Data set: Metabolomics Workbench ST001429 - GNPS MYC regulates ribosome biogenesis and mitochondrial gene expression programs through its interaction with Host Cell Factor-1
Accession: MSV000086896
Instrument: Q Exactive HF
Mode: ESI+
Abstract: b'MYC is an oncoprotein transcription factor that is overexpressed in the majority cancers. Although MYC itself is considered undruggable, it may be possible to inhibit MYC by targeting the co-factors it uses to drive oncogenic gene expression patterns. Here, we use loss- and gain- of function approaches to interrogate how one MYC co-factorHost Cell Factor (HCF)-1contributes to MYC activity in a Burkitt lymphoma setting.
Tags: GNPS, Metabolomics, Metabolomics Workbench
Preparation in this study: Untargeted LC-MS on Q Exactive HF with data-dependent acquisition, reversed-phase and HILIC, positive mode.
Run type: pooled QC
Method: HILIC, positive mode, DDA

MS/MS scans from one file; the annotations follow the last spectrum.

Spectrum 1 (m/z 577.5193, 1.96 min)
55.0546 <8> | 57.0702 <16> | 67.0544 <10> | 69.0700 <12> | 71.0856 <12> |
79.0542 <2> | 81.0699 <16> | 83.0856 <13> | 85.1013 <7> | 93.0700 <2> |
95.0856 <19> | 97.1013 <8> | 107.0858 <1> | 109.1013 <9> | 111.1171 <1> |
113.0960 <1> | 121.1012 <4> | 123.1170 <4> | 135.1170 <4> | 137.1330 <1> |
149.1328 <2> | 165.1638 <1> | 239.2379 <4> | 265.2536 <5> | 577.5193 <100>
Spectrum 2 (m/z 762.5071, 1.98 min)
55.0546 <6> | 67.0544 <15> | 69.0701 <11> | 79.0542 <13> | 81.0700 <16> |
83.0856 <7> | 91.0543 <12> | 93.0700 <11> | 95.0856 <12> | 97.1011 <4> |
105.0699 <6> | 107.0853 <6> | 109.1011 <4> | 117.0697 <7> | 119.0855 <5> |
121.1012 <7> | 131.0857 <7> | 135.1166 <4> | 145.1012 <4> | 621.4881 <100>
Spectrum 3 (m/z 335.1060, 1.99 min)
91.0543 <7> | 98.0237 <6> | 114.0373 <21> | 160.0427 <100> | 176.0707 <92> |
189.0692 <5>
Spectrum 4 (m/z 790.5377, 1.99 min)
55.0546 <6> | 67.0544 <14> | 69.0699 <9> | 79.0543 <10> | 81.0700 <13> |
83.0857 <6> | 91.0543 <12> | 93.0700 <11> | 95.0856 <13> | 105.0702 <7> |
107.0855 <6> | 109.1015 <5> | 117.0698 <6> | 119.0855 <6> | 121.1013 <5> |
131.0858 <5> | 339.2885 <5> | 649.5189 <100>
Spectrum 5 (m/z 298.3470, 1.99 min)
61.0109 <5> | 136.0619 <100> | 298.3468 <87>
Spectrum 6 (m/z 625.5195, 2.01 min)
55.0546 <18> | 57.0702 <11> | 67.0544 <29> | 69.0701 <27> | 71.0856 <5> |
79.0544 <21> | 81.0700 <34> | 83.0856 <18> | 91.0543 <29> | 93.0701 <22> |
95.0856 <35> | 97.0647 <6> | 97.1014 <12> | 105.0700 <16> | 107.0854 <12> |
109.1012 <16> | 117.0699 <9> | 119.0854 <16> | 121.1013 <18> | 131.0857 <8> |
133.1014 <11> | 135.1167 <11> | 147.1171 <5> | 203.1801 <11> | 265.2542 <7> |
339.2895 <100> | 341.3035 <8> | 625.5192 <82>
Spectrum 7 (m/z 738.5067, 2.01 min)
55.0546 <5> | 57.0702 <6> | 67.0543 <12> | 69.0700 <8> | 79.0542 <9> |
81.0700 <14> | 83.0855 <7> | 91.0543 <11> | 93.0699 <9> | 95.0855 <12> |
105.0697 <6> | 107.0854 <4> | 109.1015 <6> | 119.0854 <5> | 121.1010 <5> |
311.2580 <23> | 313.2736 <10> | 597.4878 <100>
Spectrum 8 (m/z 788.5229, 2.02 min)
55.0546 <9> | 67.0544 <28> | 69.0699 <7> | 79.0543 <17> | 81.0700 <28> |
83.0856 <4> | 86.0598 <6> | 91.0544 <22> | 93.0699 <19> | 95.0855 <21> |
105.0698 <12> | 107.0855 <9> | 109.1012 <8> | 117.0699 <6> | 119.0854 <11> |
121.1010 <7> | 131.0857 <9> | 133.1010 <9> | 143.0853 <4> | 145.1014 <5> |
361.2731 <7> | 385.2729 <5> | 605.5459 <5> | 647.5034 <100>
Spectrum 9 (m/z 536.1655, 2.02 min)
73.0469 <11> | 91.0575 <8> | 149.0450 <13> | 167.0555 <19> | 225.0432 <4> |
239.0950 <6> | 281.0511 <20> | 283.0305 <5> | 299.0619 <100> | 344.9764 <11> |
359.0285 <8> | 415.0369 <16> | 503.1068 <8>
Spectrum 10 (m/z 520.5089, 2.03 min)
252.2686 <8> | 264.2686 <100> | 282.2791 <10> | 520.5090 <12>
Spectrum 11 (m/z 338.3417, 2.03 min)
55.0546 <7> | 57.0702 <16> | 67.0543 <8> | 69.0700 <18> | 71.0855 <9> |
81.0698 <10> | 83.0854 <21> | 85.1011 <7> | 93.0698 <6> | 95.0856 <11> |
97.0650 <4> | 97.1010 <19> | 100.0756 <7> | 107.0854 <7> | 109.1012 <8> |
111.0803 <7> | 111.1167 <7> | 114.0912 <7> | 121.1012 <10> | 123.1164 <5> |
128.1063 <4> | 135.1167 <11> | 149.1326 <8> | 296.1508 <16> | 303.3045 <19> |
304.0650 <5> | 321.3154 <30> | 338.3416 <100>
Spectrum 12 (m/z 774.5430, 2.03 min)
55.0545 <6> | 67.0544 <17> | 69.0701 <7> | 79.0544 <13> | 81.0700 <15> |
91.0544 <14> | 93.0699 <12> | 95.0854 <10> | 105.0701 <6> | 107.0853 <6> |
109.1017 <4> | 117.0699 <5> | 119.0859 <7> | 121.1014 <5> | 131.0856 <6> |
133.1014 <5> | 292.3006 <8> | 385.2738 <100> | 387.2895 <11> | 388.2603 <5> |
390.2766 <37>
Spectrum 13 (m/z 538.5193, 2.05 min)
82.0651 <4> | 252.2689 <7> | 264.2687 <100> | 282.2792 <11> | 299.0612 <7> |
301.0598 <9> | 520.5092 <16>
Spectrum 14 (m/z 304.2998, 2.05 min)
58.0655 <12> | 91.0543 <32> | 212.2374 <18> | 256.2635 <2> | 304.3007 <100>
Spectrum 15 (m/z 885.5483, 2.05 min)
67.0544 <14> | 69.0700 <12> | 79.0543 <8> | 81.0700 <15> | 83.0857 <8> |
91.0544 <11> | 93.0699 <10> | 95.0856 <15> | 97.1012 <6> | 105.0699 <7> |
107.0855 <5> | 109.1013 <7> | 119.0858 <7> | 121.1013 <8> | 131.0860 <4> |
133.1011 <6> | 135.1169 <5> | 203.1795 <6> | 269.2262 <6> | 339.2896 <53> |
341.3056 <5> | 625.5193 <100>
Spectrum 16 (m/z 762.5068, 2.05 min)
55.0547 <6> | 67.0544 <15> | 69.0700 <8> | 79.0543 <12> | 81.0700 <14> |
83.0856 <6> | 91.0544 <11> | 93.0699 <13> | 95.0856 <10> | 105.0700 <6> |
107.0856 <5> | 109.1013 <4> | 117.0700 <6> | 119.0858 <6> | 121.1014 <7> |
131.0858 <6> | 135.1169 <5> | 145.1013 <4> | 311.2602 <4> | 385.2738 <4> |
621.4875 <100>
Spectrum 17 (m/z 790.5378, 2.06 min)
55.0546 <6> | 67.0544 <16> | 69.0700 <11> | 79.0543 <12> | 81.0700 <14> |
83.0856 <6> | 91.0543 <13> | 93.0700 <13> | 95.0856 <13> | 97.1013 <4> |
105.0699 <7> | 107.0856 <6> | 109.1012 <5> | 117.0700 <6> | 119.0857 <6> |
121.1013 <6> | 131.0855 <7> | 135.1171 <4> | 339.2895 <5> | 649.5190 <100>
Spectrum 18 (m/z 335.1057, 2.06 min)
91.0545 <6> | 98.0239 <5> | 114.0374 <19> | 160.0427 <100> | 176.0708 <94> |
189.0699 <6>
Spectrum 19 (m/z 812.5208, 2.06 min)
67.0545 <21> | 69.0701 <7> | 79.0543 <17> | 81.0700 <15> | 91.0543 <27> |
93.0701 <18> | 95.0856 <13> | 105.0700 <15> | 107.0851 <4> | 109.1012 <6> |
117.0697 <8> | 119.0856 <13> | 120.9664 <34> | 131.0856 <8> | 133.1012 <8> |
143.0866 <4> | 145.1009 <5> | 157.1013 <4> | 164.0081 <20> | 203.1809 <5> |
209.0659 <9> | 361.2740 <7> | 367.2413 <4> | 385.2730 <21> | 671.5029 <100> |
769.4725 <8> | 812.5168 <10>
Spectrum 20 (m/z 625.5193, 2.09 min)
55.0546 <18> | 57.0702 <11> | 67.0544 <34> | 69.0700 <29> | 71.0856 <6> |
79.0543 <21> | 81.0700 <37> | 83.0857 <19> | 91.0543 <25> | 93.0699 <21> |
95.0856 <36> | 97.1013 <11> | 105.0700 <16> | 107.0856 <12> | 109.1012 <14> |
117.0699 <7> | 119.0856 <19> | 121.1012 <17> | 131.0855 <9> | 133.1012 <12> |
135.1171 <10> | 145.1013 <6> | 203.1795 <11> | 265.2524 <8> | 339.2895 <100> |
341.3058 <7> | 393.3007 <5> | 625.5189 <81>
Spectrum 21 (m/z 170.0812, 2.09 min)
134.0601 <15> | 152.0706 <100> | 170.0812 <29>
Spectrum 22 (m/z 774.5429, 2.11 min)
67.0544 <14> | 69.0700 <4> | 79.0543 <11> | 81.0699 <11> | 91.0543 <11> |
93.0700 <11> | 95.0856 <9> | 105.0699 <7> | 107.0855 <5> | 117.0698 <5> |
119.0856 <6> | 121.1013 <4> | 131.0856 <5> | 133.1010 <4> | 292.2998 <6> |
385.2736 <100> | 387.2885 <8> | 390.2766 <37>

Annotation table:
1 (577.5193): Best ion formula, uncertain: C37H69O4+.
Peak formulas, by exact mass: 55.0546 = C4H7+; 57.0702 = C4H9+; 67.0544 = C5H7+; 69.0700 = C5H9+; 71.0856 = C5H11+; 79.0542 = C6H7+; 81.0699 = C6H9+; 83.0856 = C6H11+; 85.1013 = C6H13+; 93.0700 = C7H9+; 95.0856 = C7H11+; 97.1013 = C7H13+; 107.0858 = C8H11+; 109.1013 = C8H13+; 111.1171 = C8H15+; 113.0960 = C7H13O+; 121.1012 = C9H13+; 123.1170 = C9H15+; 135.1170 = C10H15+; 137.1330 = C10H17+; 149.1328 = C11H17+; 165.1638 = C12H21+; 239.2379 = C16H31O+; 265.2536 = C18H33O+; 577.5193 = precursor
2 (762.5071): Level 3: PE 38:7 | C43H72NO8P | [M+H]+.
Peak formulas, by exact mass: 55.0546 = C4H7+; 67.0544 = C5H7+; 69.0701 = C5H9+; 79.0542 = C6H7+; 81.0700 = C6H9+; 83.0856 = C6H11+; 91.0543 = C7H7+; 93.0700 = C7H9+; 95.0856 = C7H11+; 97.1011 = C7H13+; 105.0699 = C8H9+; 107.0853 = C8H11+; 109.1011 = C8H13+; 117.0697 = C9H9+; 119.0855 = C9H11+; 121.1012 = C9H13+; 131.0857 = C10H11+; 135.1166 = C10H15+; 145.1012 = C11H13+; 621.4881 = C41H65O4+
3 (335.1060): C16H18N2O4S, seen as [M+H]+. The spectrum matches Penicillin G, CC1(C)SC2C(NC(=O)Cc3ccccc3)C(=O)N2C1C(=O)O (MSI level 2). Compound class: Organic acids and derivatives > Carboxylic acids and derivatives.
Peak formulas, by exact mass: 91.0543 = C7H7+ benzyl/tropylium; 98.0237 = C4H4NO2+; 114.0373 = C5H8NS+; 160.0427 = C6H10NO2S+; 176.0707 = C10H10NO2+
4 (790.5377): [M+H]+ of PE 40:7, C45H76NO8P (rule-based lipid annotation). Sum composition; the individual chains are not resolved.
Peak formulas, by exact mass: 55.0546 = C4H7+; 67.0544 = C5H7+; 69.0699 = C5H9+; 79.0543 = C6H7+; 81.0700 = C6H9+; 83.0857 = C6H11+; 91.0543 = C7H7+; 93.0700 = C7H9+; 95.0856 = C7H11+; 105.0702 = C8H9+; 107.0855 = C8H11+; 109.1015 = C8H13+; 117.0698 = C9H9+; 119.0855 = C9H11+; 121.1013 = C9H13+; 131.0858 = C10H11+; 339.2885 = C21H39O3+; 649.5189 = C43H69O4+
5 (298.3470): No annotation.
6 (625.5195): C41H69O4+; most likely C41H70O5 as [M+H-H2O]+. No structure assigned. Likely class: Glycerolipids.
Peak formulas, by exact mass: 55.0546 = C4H7+; 57.0702 = C4H9+; 67.0544 = C5H7+; 69.0701 = C5H9+; 71.0856 = C5H11+; 79.0544 = C6H7+; 81.0700 = C6H9+; 83.0856 = C6H11+; 91.0543 = C7H7+; 93.0701 = C7H9+; 95.0856 = C7H11+; 97.0647 = C6H9O+; 97.1014 = C7H13+; 105.0700 = C8H9+; 107.0854 = C8H11+; 109.1012 = C8H13+; 117.0699 = C9H9+; 119.0854 = C9H11+; 121.1013 = C9H13+; 131.0857 = C10H11+; 133.1014 = C10H13+; 135.1167 = C10H15+; 147.1171 = C11H15+; 203.1801 = C15H23+; 339.2895 = C21H39O3+; 625.5192 = precursor
7 (738.5067): phosphatidylethanolamine; PE 36:5; C41H72NO8P; [M+H]+.
Peak formulas, by exact mass: 55.0546 = C4H7+; 57.0702 = C4H9+; 67.0543 = C5H7+; 69.0700 = C5H9+; 79.0542 = C6H7+; 81.0700 = C6H9+; 83.0855 = C6H11+; 91.0543 = C7H7+; 93.0699 = C7H9+; 95.0855 = C7H11+; 105.0697 = C8H9+; 107.0854 = C8H11+; 109.1015 = C8H13+; 119.0854 = C9H11+; 121.1010 = C9H13+; 311.2580 = C19H35O3+; 313.2736 = C19H37O3+; 597.4878 = C39H65O4+
8 (788.5229): Level 3: PE 40:8 | C45H74NO8P | [M+H]+.
Peak formulas, by exact mass: 55.0546 = C4H7+; 67.0544 = C5H7+; 69.0699 = C5H9+; 79.0543 = C6H7+; 81.0700 = C6H9+; 83.0856 = C6H11+; 86.0598 = C4H8NO+; 91.0544 = C7H7+; 93.0699 = C7H9+; 95.0855 = C7H11+; 105.0698 = C8H9+; 107.0855 = C8H11+; 109.1012 = C8H13+; 117.0699 = C9H9+; 119.0854 = C9H11+; 121.1010 = C9H13+; 131.0857 = C10H11+; 133.1010 = C10H13+; 143.0853 = C11H11+; 145.1014 = C11H13+; 361.2731 = C23H37O3+; 385.2729 = C25H37O3+; 647.5034 = C43H67O4+
9 (536.1655): Not annotated.
10 (520.5089): Composition C34H66NO2+; not identified further. Likely class: Sphingolipids.
Peak formulas, by exact mass: 252.2686 = C17H34N+; 264.2686 = C18H34N+; 282.2791 = C18H36NO+; 520.5090 = precursor
11 (338.3417): [M+H]+ of FA 22:1 amide, C22H43NO.
Peak formulas, by exact mass: 55.0546 = C4H7+; 57.0702 = C4H9+; 67.0543 = C5H7+; 69.0700 = C5H9+; 71.0855 = C5H11+; 81.0698 = C6H9+; 83.0854 = C6H11+; 85.1011 = C6H13+; 93.0698 = C7H9+; 95.0856 = C7H11+; 97.0650 = C6H9O+; 97.1010 = C7H13+; 100.0756 = C5H10NO+; 107.0854 = C8H11+; 109.1012 = C8H13+; 111.0803 = C7H11O+; 111.1167 = C8H15+; 114.0912 = C6H12NO+; 121.1012 = C9H13+; 123.1164 = C9H15+; 128.1063 = C7H14NO+; 135.1167 = C10H15+; 149.1326 = C11H17+; 303.3045 = C22H39+ (loss of H2O + NH3); 321.3154 = C22H41O+ (loss of NH3); 338.3416 = precursor
12 (774.5430): Composition C45H77NO7P+; not identified further. Likely class: Glycerophospholipids.
Peak formulas, by exact mass: 55.0545 = C4H7+; 67.0544 = C5H7+; 69.0701 = C5H9+; 79.0544 = C6H7+; 81.0700 = C6H9+; 91.0544 = C7H7+; 93.0699 = C7H9+; 95.0854 = C7H11+; 105.0701 = C8H9+; 107.0853 = C8H11+; 109.1017 = C8H13+; 117.0699 = C9H9+; 119.0859 = C9H11+; 121.1014 = C9H13+; 131.0856 = C10H11+; 133.1014 = C10H13+; 292.3006 = C20H38N+; 385.2738 = C25H37O3+; 387.2895 = C25H39O3+; 388.2603 = C20H39NO4P+; 390.2766 = C20H41NO4P+
13 (538.5193): Head-group and chain ions give ceramide: Cer 18:1;O2/16:0, C34H67NO3, [M+H]+.
Peak formulas, by exact mass: 82.0651 = C5H8N+; 252.2689 = C17H34N+; 264.2687 = C18H34N+; 282.2792 = C18H36NO+; 520.5092 = C34H66NO2+ (loss of H2O)
14 (304.2998): Composition C21H38N+; not identified further. Likely class: Benzene and substituted derivatives.
Peak formulas, by exact mass: 58.0655 = C3H8N+; 91.0543 = C7H7+; 212.2374 = C14H30N+ (loss of C7H8); 304.3007 = precursor
15 (885.5483): C47H82O13P+; most likely C47H81O13P as [M+H]+. No structure assigned. Likely class: Glycerophospholipids.
Peak formulas, by exact mass: 67.0544 = C5H7+; 69.0700 = C5H9+; 79.0543 = C6H7+; 81.0700 = C6H9+; 83.0857 = C6H11+; 91.0544 = C7H7+; 93.0699 = C7H9+; 95.0856 = C7H11+; 97.1012 = C7H13+; 105.0699 = C8H9+; 107.0855 = C8H11+; 109.1013 = C8H13+; 119.0858 = C9H11+; 121.1013 = C9H13+; 131.0860 = C10H11+; 133.1011 = C10H13+; 135.1169 = C10H15+; 203.1795 = C15H23+; 269.2262 = C20H29+; 339.2896 = C21H39O3+; 341.3056 = C21H41O3+; 625.5193 = C41H69O4+
16 (762.5068): phosphatidylethanolamine; PE 38:7; C43H72NO8P; [M+H]+.
Peak formulas, by exact mass: 55.0547 = C4H7+; 67.0544 = C5H7+; 69.0700 = C5H9+; 79.0543 = C6H7+; 81.0700 = C6H9+; 83.0856 = C6H11+; 91.0544 = C7H7+; 93.0699 = C7H9+; 95.0856 = C7H11+; 105.0700 = C8H9+; 107.0856 = C8H11+; 109.1013 = C8H13+; 117.0700 = C9H9+; 119.0858 = C9H11+; 121.1014 = C9H13+; 131.0858 = C10H11+; 135.1169 = C10H15+; 145.1013 = C11H13+; 385.2738 = C25H37O3+; 621.4875 = C41H65O4+
17 (790.5378): Lipid: PE 40:7 (C45H76NO8P, [M+H]+).
Peak formulas, by exact mass: 55.0546 = C4H7+; 67.0544 = C5H7+; 69.0700 = C5H9+; 79.0543 = C6H7+; 81.0700 = C6H9+; 83.0856 = C6H11+; 91.0543 = C7H7+; 93.0700 = C7H9+; 95.0856 = C7H11+; 97.1013 = C7H13+; 105.0699 = C8H9+; 107.0856 = C8H11+; 109.1012 = C8H13+; 117.0700 = C9H9+; 119.0857 = C9H11+; 121.1013 = C9H13+; 131.0855 = C10H11+; 135.1171 = C10H15+; 339.2895 = C21H39O3+; 649.5190 = C43H69O4+
18 (335.1057): Putatively Penicillin G (C16H18N2O4S, [M+H]+): CC1(C)SC2C(NC(=O)Cc3ccccc3)C(=O)N2C1C(=O)O. Belongs to Organic acids and derivatives > Carboxylic acids and derivatives.
Peak formulas, by exact mass: 91.0545 = C7H7+ benzyl/tropylium; 98.0239 = C4H4NO2+; 114.0374 = C5H8NS+; 160.0427 = C6H10NO2S+; 176.0708 = C10H10NO2+
19 (812.5208): [M+Na]+ of PE 40:7, C45H76NO8P. This ion alone may not settle the call.
Peak formulas, by exact mass: 67.0545 = C5H7+; 69.0701 = C5H9+; 79.0543 = C6H7+; 81.0700 = C6H9+; 91.0543 = C7H7+; 93.0701 = C7H9+; 95.0856 = C7H11+; 105.0700 = C8H9+; 107.0851 = C8H11+; 109.1012 = C8H13+; 117.0697 = C9H9+; 119.0856 = C9H11+; 131.0856 = C10H11+; 133.1012 = C10H13+; 143.0866 = C11H11+; 145.1009 = C11H13+; 157.1013 = C12H13+; 164.0081 = C2H8NNaO4P+; 361.2740 = C23H37O3+; 367.2413 = C28H31+; 385.2730 = C25H37O3+; 812.5168 = precursor
20 (625.5193): Composition C41H69O4+; not identified further. Likely class: Glycerolipids.
Peak formulas, by exact mass: 55.0546 = C4H7+; 57.0702 = C4H9+; 67.0544 = C5H7+; 69.0700 = C5H9+; 71.0856 = C5H11+; 79.0543 = C6H7+; 81.0700 = C6H9+; 83.0857 = C6H11+; 91.0543 = C7H7+; 93.0699 = C7H9+; 95.0856 = C7H11+; 97.1013 = C7H13+; 105.0700 = C8H9+; 107.0856 = C8H11+; 109.1012 = C8H13+; 117.0699 = C9H9+; 119.0856 = C9H11+; 121.1012 = C9H13+; 131.0855 = C10H11+; 133.1012 = C10H13+; 135.1171 = C10H15+; 145.1013 = C11H13+; 203.1795 = C15H23+; 265.2524 = C18H33O+; 339.2895 = C21H39O3+; 341.3058 = C21H41O3+; 393.3007 = C24H41O4+; 625.5189 = precursor
21 (170.0812): C8H11NO3, seen as [M+H]+; assigned to pyridoxine, Cc1ncc(CO)c(CO)c1O. Likely class: Pyridines and derivatives.
Peak formulas, by exact mass: 134.0601 = C8H8NO+ (loss of 2 H2O); 152.0706 = C8H10NO2+ (loss of H2O); 170.0812 = precursor
Structure candidates for C8H11NO3 [M+H]+, most likely first: pyridoxine, Cc1ncc(CO)c(CO)c1O (91%); none of these (9%)
22 (774.5429): Composition C45H77NO7P+; not identified further. Likely class: Glycerophospholipids.
Peak formulas, by exact mass: 67.0544 = C5H7+; 69.0700 = C5H9+; 79.0543 = C6H7+; 81.0699 = C6H9+; 91.0543 = C7H7+; 93.0700 = C7H9+; 95.0856 = C7H11+; 105.0699 = C8H9+; 107.0855 = C8H11+; 117.0698 = C9H9+; 119.0856 = C9H11+; 121.1013 = C9H13+; 131.0856 = C10H11+; 133.1010 = C10H13+; 292.2998 = C20H38N+; 385.2736 = C25H37O3+; 387.2885 = C25H39O3+; 390.2766 = C20H41NO4P+
